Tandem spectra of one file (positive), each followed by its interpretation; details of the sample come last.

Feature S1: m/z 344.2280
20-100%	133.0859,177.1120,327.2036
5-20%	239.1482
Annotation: heptaethylene glycol, OCCOCCOCCOCCOCCOCCOCCO; C14H30O8, [M+NH4]+. No standard was run. Class: Organooxygen compounds. Eluted at 3.2 min.
Assigned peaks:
- 133.0859: C6H13O3+ (*CCOCCOCCO)
- 177.1120: C8H17O4+ (*CCOCCOCCOCCO)
- 239.1482: C10H23O6+ (*OCCOCCOCCOCCOCCO)
Chance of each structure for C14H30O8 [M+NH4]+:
- 99% heptaethylene glycol, OCCOCCOCCOCCOCCOCCOCCO
- 1% none of these

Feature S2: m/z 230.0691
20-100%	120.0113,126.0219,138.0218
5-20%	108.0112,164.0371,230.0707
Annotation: Level 2: TES | C6H15NO6S | [M+H]+ | O=S(=O)(O)CCNC(CO)(CO)CO. Belongs to Organic sulfonic acids and derivatives. Eluted at 0.5 min.
Assigned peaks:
- 108.0112: C2H6NO2S+
- 120.0113: C3H6NO2S+
- 126.0219: C2H8NO3S+
- 138.0218: C3H8NO3S+ (C3H8O3 lost)
- 164.0371: C5H10NO3S+ (CH6O3 lost)
- 230.0707: C6H16NO6S+ precursor

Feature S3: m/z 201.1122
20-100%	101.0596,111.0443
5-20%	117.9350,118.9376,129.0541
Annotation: Ion formula C10H17O4+; adduct and structure open. Eluted at 2.5 min.
Assigned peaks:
- 101.0596: C5H9O2+
- 111.0443: C6H7O2+ (C4H10O2 lost)
- 129.0541: C6H9O3+ (C4H8O lost)

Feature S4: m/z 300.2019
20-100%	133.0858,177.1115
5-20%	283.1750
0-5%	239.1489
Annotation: Hexaethylene glycol, OCCOCCOCCOCCOCCOCCO; C12H26O7, [M+NH4]+. No standard was run. Class: Organooxygen compounds. Eluted at 3.0 min.
Assigned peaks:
- 133.0858: C6H13O3+ (*CCOCCOCCO)
- 239.1489: C10H23O6+ (*OCCOCCOCCOCCOCCO)
- 283.1750: C12H27O7+ (NH3 lost)
Chance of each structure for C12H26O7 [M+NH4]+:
- 99% Hexaethylene glycol, OCCOCCOCCOCCOCCOCCO
- 1% none of these

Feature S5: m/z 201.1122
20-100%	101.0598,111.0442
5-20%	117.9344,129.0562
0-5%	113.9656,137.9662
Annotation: Ion formula C10H17O4+; adduct and structure open. Eluted at 2.3 min.
Assigned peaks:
- 101.0598: C5H9O2+
- 111.0442: C6H7O2+ (C4H10O2 lost)

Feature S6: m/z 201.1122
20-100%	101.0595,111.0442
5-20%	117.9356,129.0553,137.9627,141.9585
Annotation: Ion formula C10H17O4+; adduct and structure open. Eluted at 0.9 min.
Assigned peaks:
- 101.0595: C5H9O2+
- 111.0442: C6H7O2+ (C4H10O2 lost)
- 129.0553: C6H9O3+ (C4H8O lost)

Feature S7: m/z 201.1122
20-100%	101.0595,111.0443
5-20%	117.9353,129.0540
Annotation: Ion formula C10H17O4+; adduct and structure open. Eluted at 2.2 min.
Assigned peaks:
- 101.0595: C5H9O2+
- 111.0443: C6H7O2+ (C4H10O2 lost)
- 129.0540: C6H9O3+ (C4H8O lost)

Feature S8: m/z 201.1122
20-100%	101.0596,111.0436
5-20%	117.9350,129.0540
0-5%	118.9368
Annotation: Ion formula C10H17O4+; adduct and structure open. Eluted at 2.5 min.
Assigned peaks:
- 101.0596: C5H9O2+
- 111.0436: C6H7O2+ (C4H10O2 lost)
- 129.0540: C6H9O3+ (C4H8O lost)

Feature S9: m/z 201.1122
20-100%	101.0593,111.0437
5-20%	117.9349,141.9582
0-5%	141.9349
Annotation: Ion formula C10H17O4+; adduct and structure open. Eluted at 1.2 min.
Assigned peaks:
- 101.0593: C5H9O2+
- 111.0437: C6H7O2+ (C4H10O2 lost)

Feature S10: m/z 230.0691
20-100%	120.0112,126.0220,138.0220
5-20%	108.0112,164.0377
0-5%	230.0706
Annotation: Neutral formula C6H15NO6S ([M+H]+); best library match TES, SMILES O=S(=O)(O)CCNC(CO)(CO)CO. Belongs to Organic acids and derivatives / Organic sulfonic acids and derivatives. Eluted at 0.6 min.
Assigned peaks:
- 108.0112: C2H6NO2S+
- 120.0112: C3H6NO2S+
- 126.0220: C2H8NO3S+
- 138.0220: C3H8NO3S+ (C3H8O3 lost)
- 164.0377: C5H10NO3S+ (CH6O3 lost)
- 230.0706: C6H16NO6S+ precursor

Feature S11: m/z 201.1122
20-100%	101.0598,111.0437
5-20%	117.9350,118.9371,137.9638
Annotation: Ion formula C10H17O4+; adduct and structure open. Eluted at 1.2 min.
Assigned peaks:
- 101.0598: C5H9O2+
- 111.0437: C6H7O2+ (C4H10O2 lost)

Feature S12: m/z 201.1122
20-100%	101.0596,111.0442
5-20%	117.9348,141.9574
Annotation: Ion formula C10H17O4+; adduct and structure open. Eluted at 1.2 min.
Assigned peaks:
- 101.0596: C5H9O2+
- 111.0442: C6H7O2+ (C4H10O2 lost)

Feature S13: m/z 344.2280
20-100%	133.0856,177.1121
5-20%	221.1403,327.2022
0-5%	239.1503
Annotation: heptaethylene glycol, OCCOCCOCCOCCOCCOCCOCCO; C14H30O8, [M+NH4]+. No standard was run. Class: Organooxygen compounds. Eluted at 3.2 min.
Assigned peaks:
- 133.0856: C6H13O3+ (*CCOCCOCCO)
- 177.1121: C8H17O4+ (*CCOCCOCCOCCO)
- 327.2022: C14H31O8+ (NH3 lost)
Chance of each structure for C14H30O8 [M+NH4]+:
- 99% heptaethylene glycol, OCCOCCOCCOCCOCCOCCOCCO
- 1% none of these

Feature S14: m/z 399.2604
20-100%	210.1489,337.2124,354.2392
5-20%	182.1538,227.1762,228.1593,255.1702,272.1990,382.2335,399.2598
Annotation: Likely formula C19H34N4O5 ([M+H]+, ion C19H35N4O5+). Class: Carboxylic acids and derivatives. Eluted at 3.6 min.
Assigned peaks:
- 182.1538: C11H20NO+
- 210.1489: C12H20NO2+
- 227.1762: C12H23N2O2+
- 228.1593: C12H22NO3+
- 255.1702: C13H23N2O3+
- 337.2124: C18H29N2O4+ (CH6N2O lost)
- 354.2392: C18H32N3O4+ (CH3NO lost)
- 382.2335: C19H32N3O5+ (NH3 lost)
- 399.2598: C19H35N4O5+ precursor

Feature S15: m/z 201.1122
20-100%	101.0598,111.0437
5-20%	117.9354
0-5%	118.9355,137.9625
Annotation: Ion formula C10H17O4+; adduct and structure open. Eluted at 1.3 min.
Assigned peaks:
- 101.0598: C5H9O2+
- 111.0437: C6H7O2+ (C4H10O2 lost)

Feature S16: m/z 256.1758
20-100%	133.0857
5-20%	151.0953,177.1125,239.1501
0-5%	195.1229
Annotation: Ion formula C10H26NO6+; adduct and structure open. Eluted at 2.7 min.
Assigned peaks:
- 133.0857: C6H13O3+
- 177.1125: C8H17O4+ (C2H9NO2 lost)
- 195.1229: C8H19O5+ (C2H7NO lost)
Chance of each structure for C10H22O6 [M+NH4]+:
- 46% pentaethylene glycol, OCCOCCOCCOCCOCCO
- 54% none of these

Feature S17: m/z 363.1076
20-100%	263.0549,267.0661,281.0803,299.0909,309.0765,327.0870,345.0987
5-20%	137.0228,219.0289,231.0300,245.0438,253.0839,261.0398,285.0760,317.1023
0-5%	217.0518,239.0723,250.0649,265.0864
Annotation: Likely formula C18H18O8 ([M+H]+, ion C18H19O8+). Eluted at 3.7 min.
Assigned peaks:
- 137.0228: C7H5O3+
- 219.0289: C11H7O5+
- 245.0438: C13H9O5+
- 261.0398: C13H9O6+
- 263.0549: C13H11O6+
- 265.0864: C17H13O3+ (CH6O5 lost)
- 267.0661: C16H11O4+ (C2H8O4 lost)
- 281.0803: C17H13O4+ (CH6O4 lost)
- 285.0760: C16H13O5+ (C2H6O3 lost)
- 299.0909: C17H15O5+ (CH2O2 + H2O lost)
- 309.0765: C18H13O5+ (3 H2O lost)
- 317.1023: C17H17O6+ (CH2O2 lost)
- 327.0870: C18H15O6+ (2 H2O lost)

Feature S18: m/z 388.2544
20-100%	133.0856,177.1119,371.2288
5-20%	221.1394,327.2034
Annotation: Octaethylene glycol, OCCOCCOCCOCCOCCOCCOCCOCCO; C16H34O9, [M+NH4]+. No standard was run. Class: Organooxygen compounds. Eluted at 3.4 min.
Assigned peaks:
- 133.0856: C6H13O3+ (*CCOCCOCCO)
- 177.1119: C8H17O4+ (*CCOCCOCCOCCO)
- 371.2288: C16H35O9+ (NH3 lost)
Chance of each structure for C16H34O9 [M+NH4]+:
- 92% Octaethylene glycol, OCCOCCOCCOCCOCCOCCOCCOCCO
- 8% none of these

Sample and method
Species: Streptomyces sp. MBT84
Instrument: Shimadzu 9030 QTOF mass spectrometer
This injection: dose: 100 µM; time: 5 days; medium: minimal medium agar with 1% glycerol, 0.5% mannitol, 25 mM TES; treatment: catechol; material: agar culture extract
Dataset: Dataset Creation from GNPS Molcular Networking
